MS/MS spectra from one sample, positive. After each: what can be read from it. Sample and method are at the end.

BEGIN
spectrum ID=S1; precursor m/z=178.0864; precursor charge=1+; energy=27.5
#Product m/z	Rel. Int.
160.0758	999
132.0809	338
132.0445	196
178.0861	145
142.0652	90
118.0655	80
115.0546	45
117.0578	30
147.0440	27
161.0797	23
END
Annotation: Level 3: related to the [M+H]+ ion of N-Methylanthranilic Acid, CNc1ccccc1C(=O)O, with +C2H2 (+26.0157 Da). (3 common, 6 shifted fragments) So [M+H]+ of C10H11NO2. Treat the relationship as a lead only.
Peak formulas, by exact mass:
115.0546: C9H7+
132.0445: C8H6NO+
132.0809: C9H10N+
142.0652: C10H8N+
160.0758: C10H10NO+
178.0861: C10H12NO2+ precursor

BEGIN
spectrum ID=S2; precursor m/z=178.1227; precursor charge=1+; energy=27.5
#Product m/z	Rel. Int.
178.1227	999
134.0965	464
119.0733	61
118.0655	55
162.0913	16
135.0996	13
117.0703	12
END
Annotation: Ion C11H16NO+, likely [M+H]+ of C11H15NO; structure open. Estimated probability 0.93.
Peak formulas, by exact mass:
118.0655: C8H8N+
119.0733: C8H9N+•
134.0965: C9H12N+
178.1227: C11H16NO+ precursor

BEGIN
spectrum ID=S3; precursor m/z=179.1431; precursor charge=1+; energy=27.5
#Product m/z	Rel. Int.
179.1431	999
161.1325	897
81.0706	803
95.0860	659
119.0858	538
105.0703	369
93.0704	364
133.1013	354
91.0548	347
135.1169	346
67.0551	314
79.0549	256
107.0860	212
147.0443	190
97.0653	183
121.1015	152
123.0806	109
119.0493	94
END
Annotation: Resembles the [M+H-2H2O]+ spectrum of 12-Hydroxy lauric acid (O=C(O)CCCCCCCCCCCO, m/z 181.1587); the precursor differs by -H2. 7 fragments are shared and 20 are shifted. That gives C12H19O+. The scaffold is a hypothesis.
Peak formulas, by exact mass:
67.0551: C5H7+
79.0549: C6H7+
81.0706: C6H9+
91.0548: C7H7+
93.0704: C7H9+
95.0860: C7H11+
97.0653: C6H9O+
105.0703: C8H9+
107.0860: C8H11+
119.0858: C9H11+
121.1015: C9H13+
123.0806: C8H11O+
133.1013: C10H13+
135.1169: C10H15+
161.1325: C12H17+
179.1431: C12H19O+ precursor

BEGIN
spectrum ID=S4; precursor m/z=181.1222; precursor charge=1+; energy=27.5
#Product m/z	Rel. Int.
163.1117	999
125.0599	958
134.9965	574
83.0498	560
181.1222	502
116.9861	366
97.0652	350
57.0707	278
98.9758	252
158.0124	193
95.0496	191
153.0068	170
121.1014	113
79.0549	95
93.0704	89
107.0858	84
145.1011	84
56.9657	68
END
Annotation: Ion C11H17O2+, likely [M+H]+ of C11H16O2; structure open. Estimated probability 0.95.
Peak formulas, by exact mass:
57.0707: C4H9+
79.0549: C6H7+
83.0498: C5H7O+
93.0704: C7H9+
95.0496: C6H7O+
97.0652: C6H9O+
107.0858: C8H11+
121.1014: C9H13+
125.0599: C7H9O2+
145.1011: C11H13+
163.1117: C11H15O+
181.1222: C11H17O2+ precursor

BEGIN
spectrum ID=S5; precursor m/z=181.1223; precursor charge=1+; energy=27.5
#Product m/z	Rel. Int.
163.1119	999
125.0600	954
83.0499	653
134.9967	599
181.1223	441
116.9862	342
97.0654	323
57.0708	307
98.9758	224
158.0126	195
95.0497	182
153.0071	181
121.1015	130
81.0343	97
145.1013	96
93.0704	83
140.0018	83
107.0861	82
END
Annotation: Ion C11H17O2+, likely [M+H]+ of C11H16O2; structure open. Estimated probability 0.95.
Peak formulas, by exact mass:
57.0708: C4H9+
81.0343: C5H5O+
83.0499: C5H7O+
93.0704: C7H9+
95.0497: C6H7O+
97.0654: C6H9O+
107.0861: C8H11+
121.1015: C9H13+
125.0600: C7H9O2+
145.1013: C11H13+
163.1119: C11H15O+
181.1223: C11H17O2+ precursor

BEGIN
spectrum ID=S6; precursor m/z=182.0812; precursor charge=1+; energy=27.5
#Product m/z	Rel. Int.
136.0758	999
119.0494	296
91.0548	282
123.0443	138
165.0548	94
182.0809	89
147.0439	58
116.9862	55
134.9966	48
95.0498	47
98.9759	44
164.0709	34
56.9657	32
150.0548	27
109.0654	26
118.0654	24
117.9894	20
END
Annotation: [M+H]+ of Tyrosine (C9H11NO3); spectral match. c1(CC(N)C(=O)O)ccc(O)cc1 Alternative with the same formula: 3-Hydroxyphenylalanine (NC(Cc1cccc(O)c1)C(=O)O). Class: Organic acids and derivatives / Carboxylic acids and derivatives.
Peak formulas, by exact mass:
91.0548: C7H7+
95.0498: C6H7O+
109.0654: C7H9O+
118.0654: C8H8N+
119.0494: C8H7O+
123.0443: C7H7O2+
136.0758: C8H10NO+
147.0439: C9H7O2+
165.0548: C9H9O3+
182.0809: C9H12NO3+ precursor

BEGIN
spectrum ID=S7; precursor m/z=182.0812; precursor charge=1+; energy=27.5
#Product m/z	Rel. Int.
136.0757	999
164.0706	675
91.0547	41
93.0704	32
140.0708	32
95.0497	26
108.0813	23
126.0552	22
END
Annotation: Ion C9H12NO3+, likely [M+H]+ of C9H11NO3; structure open. Estimated probability 0.86.
Peak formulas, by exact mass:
91.0547: C7H7+
136.0757: C8H10NO+
164.0706: C9H10NO2+
Chance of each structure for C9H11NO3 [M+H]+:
Tyrosine, NC(Cc1ccc(O)cc1)C(=O)O, p=0.13
none of these, p=0.87

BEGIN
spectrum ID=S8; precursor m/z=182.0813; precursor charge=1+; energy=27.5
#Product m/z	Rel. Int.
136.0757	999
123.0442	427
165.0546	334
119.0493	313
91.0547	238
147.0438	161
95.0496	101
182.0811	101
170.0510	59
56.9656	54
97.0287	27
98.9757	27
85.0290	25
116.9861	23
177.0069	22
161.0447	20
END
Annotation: The ion is C9H12NO3+. Class: Carboxylic acids and derivatives. Estimated probability 1.00.
Peak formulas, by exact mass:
91.0547: C7H7+
95.0496: C6H7O+
119.0493: C8H7O+
123.0442: C7H7O2+
136.0757: C8H10NO+
147.0438: C9H7O2+
165.0546: C9H9O3+
182.0811: C9H12NO3+ precursor

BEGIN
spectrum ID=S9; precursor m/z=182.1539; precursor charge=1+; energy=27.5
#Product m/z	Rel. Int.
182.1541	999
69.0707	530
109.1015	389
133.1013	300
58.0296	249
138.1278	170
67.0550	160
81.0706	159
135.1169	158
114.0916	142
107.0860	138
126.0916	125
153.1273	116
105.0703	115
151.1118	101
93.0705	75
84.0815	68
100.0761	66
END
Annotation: The ion is C11H20NO+. Estimated probability 0.99.
Peak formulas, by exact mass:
58.0296: C2H4NO+
67.0550: C5H7+
69.0707: C5H9+
81.0706: C6H9+
84.0815: C5H10N+
93.0705: C7H9+
100.0761: C5H10NO+
105.0703: C8H9+
107.0860: C8H11+
109.1015: C8H13+
114.0916: C6H12NO+
126.0916: C7H12NO+
133.1013: C10H13+
135.1169: C10H15+
138.1278: C9H16N+
151.1118: C10H15O+
153.1273: C10H17O+
182.1541: C11H20NO+ precursor

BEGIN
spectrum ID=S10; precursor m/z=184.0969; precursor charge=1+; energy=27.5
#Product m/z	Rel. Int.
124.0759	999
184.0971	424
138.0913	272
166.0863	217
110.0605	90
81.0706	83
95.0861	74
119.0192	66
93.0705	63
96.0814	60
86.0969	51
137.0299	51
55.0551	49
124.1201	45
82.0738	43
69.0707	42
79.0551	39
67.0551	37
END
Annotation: The ion is C9H14NO3+. Estimated probability 0.99.
Peak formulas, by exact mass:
55.0551: C4H7+
69.0707: C5H9+
81.0706: C6H9+
86.0969: C5H12N+
93.0705: C7H9+
95.0861: C7H11+
96.0814: C6H10N+
110.0605: C6H8NO+
124.0759: C7H10NO+
138.0913: C8H12NO+
166.0863: C9H12NO2+
184.0971: C9H14NO3+ precursor

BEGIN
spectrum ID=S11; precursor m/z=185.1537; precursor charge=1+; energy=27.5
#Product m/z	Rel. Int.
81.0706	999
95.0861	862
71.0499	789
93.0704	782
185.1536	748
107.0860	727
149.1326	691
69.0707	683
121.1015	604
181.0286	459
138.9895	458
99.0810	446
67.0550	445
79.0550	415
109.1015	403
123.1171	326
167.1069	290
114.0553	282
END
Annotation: Level 4: C11H21O2+.
Peak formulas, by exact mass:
67.0550: C5H7+
69.0707: C5H9+
71.0499: C4H7O+
79.0550: C6H7+
81.0706: C6H9+
93.0704: C7H9+
95.0861: C7H11+
99.0810: C6H11O+
107.0860: C8H11+
109.1015: C8H13+
121.1015: C9H13+
123.1171: C9H15+
149.1326: C11H17+
185.1536: C11H21O2+ precursor

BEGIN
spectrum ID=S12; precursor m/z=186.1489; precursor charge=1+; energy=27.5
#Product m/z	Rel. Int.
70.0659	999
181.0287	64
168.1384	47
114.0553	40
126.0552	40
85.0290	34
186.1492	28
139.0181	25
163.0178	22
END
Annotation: Ion C10H20NO2+, likely [M+H]+ of C10H19NO2; structure open. Estimated probability 0.94.
Peak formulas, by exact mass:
70.0659: C4H8N+
114.0553: C5H8NO2+
168.1384: C10H18NO+
186.1492: C10H20NO2+ precursor

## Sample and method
Species named by the depositors: Causonis japonica
MS platform: Q Exactive
Title: Reference metabolome of Causonis japonica, several tissues, redundant spectra removed
